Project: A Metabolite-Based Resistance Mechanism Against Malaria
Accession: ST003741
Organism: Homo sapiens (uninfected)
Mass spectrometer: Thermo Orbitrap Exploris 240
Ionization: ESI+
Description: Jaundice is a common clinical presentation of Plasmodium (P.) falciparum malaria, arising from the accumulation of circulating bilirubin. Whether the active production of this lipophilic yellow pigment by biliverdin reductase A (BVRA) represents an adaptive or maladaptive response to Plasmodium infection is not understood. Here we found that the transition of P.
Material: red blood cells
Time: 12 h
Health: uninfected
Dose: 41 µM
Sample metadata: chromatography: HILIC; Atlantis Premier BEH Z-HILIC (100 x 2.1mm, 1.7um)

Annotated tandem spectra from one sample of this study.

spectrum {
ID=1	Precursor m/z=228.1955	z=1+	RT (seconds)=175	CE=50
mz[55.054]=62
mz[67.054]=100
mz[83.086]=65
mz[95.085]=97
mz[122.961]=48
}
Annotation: Peaks explained: 95.085 C7H11+, 83.086 C6H11+, 67.054 C5H7+, 55.054 C4H7+. Ion formula C13H26NO2+; adduct and structure open. Estimated probability 1.00.

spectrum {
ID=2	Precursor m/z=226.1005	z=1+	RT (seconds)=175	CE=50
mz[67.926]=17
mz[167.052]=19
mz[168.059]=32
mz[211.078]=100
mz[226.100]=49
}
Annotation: Main product ions: 168.059 C7H10N3S+, 167.052 C9H11OS+. C10H16N3OS+; most likely C10H15N3OS as [M+H]+. No structure assigned. Estimated probability 0.97.

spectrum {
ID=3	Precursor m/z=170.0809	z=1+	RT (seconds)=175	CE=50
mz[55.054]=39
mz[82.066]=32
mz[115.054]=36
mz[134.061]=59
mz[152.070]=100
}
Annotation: Assigned ions: 152.070 C8H10NO2+, 134.061 C8H8NO+, 55.054 C4H7+. C8H12NO3+; most likely C8H11NO3 as [M+H]+. No structure assigned. Estimated probability 0.90.
Ranked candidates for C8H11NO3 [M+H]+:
  0.49 pyridoxine, Cc1ncc(CO)c(CO)c1O
  0.51 something else

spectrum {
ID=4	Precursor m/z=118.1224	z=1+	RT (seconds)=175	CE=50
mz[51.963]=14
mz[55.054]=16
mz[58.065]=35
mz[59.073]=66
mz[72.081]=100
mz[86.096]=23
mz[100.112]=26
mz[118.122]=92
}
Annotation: Peaks explained: 72.081 C4H10N+, 58.065 C3H8N+. Ion formula C6H16NO+; adduct and structure open. Likely class: Organonitrogen compounds. Estimated probability 1.00.
Ranked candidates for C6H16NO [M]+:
  0.10 2-methylcholine, CC(O)C[N+](C)(C)C
  0.90 something else

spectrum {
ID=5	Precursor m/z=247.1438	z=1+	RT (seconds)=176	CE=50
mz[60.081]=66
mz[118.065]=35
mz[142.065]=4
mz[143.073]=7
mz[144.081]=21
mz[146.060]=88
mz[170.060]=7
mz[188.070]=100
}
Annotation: The precursor loses C3H9N (trimethylamine) to 188.070. Marker ions: 60.081 protonated trimethylamine. C14H18N2O2, seen as [M+H]+. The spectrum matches Hypaphorine, C[N+](C)(C)C(Cc1c[nH]c2ccccc12)C(=O)[O-] (MSI level 2). Belongs to Organic acids and derivatives / Carboxylic acids and derivatives.

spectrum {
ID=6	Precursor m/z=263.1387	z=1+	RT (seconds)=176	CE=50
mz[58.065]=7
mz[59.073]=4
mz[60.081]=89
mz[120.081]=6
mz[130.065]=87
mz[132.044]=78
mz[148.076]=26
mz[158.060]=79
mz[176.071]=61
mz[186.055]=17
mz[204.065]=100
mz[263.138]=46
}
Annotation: Assigned ions: 204.065 C11H10NO3+, 60.081 C3H10N+. Ion formula C14H19N2O3+; adduct and structure open. Estimated probability 1.00.
Ranked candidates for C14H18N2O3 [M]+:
  0.30 C[N+](C)(C)C(Cc1c[nH]c2ccc(O)cc12)C(=O)[O-]
  0.70 something else

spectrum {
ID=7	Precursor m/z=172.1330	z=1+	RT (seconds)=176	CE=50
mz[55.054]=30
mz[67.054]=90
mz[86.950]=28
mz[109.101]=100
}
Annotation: Fragments: 109.101 C8H13+, 67.054 C5H7+, 55.054 C4H7+. Ion formula C9H18NO2+; adduct and structure open. Estimated probability 1.00.

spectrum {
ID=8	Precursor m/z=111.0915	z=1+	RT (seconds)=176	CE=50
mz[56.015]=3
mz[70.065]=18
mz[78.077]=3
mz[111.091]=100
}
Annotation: Ion formula C6H11N2+; adduct and structure open. Estimated probability 0.99.

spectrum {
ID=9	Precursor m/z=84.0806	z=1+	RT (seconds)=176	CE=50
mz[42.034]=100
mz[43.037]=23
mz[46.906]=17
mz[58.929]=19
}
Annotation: Ion formula C5H10N+; adduct and structure open. Possibly formed in the source. Estimated probability 1.00.

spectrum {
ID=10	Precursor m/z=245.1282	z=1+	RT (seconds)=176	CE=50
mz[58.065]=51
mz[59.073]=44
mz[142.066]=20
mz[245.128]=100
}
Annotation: Ion formula C14H17N2O2+; adduct and structure open. Estimated probability 0.99.

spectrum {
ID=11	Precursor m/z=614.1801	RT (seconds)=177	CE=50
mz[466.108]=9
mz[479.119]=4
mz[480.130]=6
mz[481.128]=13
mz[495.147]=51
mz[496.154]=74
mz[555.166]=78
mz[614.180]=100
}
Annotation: No annotation.

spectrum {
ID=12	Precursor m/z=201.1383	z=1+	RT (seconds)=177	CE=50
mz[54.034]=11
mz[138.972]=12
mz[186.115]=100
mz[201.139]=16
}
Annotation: Ion formula C13H17N2+; adduct and structure open. Estimated probability 0.96.

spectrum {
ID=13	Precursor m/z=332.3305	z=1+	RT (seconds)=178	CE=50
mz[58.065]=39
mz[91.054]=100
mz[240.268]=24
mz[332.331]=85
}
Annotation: Assigned ions: 240.268 C16H34N+, 91.054 C7H7+, 58.065 C3H8N+. Benzyl-dimethyl-tetradecylammonium, CCCCCCCCCCCCCC[N+](C)(C)Cc1ccccc1 or a close isomer (C23H42N, [M]+). Likely class: Benzene and substituted derivatives. Estimated probability 0.97.
Ranked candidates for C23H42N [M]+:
  0.97 Benzyl-dimethyl-tetradecylammonium, CCCCCCCCCCCCCC[N+](C)(C)Cc1ccccc1
  0.03 something else

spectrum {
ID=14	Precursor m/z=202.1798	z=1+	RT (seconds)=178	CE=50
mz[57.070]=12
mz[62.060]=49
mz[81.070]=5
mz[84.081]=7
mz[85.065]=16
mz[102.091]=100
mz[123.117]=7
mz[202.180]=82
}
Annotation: Putatively 4-Hydroxy-1-(2-hydroxyethyl)-2,2,6,6-tetramethylpiperidine (C11H23NO2, [M+H]+): CC1(C)CC(O)CC(C)(C)N1CCO

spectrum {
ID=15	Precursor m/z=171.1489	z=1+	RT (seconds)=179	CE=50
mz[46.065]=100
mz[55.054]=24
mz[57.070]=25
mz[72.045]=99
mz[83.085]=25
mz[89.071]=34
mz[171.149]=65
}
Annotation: Assigned ions: 89.071 C3H9N2O+, 83.085 C6H11+, 72.045 C3H6NO+, 46.065 C2H8N+. 3-Cyclohexyl-1,1-dimethylurea, CN(C)C(=O)NC1CCCCC1; C9H18N2O, [M+H]+. No standard was run. Likely class: Organic carbonic acids and derivatives. Estimated probability 0.92.
Ranked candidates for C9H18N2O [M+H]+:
  0.92 3-Cyclohexyl-1,1-dimethylurea, CN(C)C(=O)NC1CCCCC1
  0.08 something else

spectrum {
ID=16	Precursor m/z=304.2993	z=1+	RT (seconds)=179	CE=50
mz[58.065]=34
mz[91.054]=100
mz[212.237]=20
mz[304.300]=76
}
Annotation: Assigned ions: 212.237 C14H30N+, 91.054 C7H7+, 58.065 C3H8N+. Ion formula C21H38N+; adduct and structure open. Likely class: Benzene and substituted derivatives. Estimated probability 1.00.

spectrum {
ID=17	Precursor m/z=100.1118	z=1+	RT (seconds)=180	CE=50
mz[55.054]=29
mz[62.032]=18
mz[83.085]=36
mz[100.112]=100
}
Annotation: Peaks explained: 83.085 C6H11+, 55.054 C4H7+. Ion formula C6H14N+; adduct and structure open. Estimated probability 1.00.

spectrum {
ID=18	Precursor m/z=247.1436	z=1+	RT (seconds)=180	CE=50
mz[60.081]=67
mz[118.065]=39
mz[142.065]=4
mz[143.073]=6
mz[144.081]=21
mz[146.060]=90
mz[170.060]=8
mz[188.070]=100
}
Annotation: Assigned ions: 188.070 C11H10NO2+, 146.060 C9H8NO+. [M+H]+ of Hypaphorine (C14H18N2O2); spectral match. C(c1c[nH]c2ccccc12)C(C(=O)[O-])[N+](C)(C)C. Compound class: Organic acids and derivatives / Carboxylic acids and derivatives.

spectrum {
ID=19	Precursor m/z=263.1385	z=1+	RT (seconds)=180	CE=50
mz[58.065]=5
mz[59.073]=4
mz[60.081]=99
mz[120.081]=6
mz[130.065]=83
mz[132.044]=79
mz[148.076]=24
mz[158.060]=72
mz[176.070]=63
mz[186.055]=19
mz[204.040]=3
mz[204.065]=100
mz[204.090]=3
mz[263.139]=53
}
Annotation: Assigned ions: 204.065 C11H10NO3+, 130.065 C9H8N+, 60.081 C3H10N+. Ion formula C14H19N2O3+; adduct and structure open. Estimated probability 1.00.

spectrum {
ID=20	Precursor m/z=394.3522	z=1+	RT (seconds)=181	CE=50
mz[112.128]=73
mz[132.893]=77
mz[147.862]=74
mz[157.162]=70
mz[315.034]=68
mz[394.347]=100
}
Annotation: No annotation.

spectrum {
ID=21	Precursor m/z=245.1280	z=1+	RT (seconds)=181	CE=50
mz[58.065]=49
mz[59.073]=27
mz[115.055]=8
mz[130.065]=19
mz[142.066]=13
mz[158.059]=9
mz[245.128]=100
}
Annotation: Fragments: 158.059 C10H8NO+, 142.066 C10H8N+, 130.065 C9H8N+, 58.065 C3H8N+. Ion formula C14H17N2O2+; adduct and structure open. Estimated probability 1.00.

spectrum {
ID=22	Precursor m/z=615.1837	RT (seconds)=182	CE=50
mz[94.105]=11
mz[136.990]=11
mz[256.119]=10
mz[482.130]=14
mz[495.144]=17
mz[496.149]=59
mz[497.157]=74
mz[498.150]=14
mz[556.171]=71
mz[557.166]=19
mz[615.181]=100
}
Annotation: Unassigned.

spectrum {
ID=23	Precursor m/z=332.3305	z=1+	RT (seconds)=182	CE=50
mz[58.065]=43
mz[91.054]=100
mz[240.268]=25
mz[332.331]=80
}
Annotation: Peaks explained: 240.268 C16H34N+, 91.054 C7H7+, 58.065 C3H8N+. Benzyl-dimethyl-tetradecylammonium, CCCCCCCCCCCCCC[N+](C)(C)Cc1ccccc1 or a close isomer (C23H42N, [M]+). Likely class: Benzene and substituted derivatives. Estimated probability 0.97.
Ranked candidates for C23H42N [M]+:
  0.97 Benzyl-dimethyl-tetradecylammonium, CCCCCCCCCCCCCC[N+](C)(C)Cc1ccccc1
  0.03 something else

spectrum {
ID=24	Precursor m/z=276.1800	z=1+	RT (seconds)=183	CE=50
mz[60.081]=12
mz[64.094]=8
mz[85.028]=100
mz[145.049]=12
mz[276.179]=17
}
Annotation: Fragment formulas: 145.049 C6H9O4+, 85.028 C4H5O2+, 60.081 C3H10N+. Ion formula C13H26NO5+; adduct and structure open. Likely class: Fatty Acyls. Estimated probability 1.00.

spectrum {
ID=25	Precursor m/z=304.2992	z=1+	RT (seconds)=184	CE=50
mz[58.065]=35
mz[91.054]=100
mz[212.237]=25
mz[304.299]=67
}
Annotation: Main product ions: 91.054 C7H7+, 58.065 C3H8N+. Benzododecinium, CCCCCCCCCCCC[N+](C)(C)Cc1ccccc1 or a close isomer (C21H38N, [M]+). Likely class: Benzene and substituted derivatives. Estimated probability 0.97.
Ranked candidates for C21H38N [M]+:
  0.97 Benzododecinium, CCCCCCCCCCCC[N+](C)(C)Cc1ccccc1
  0.03 something else
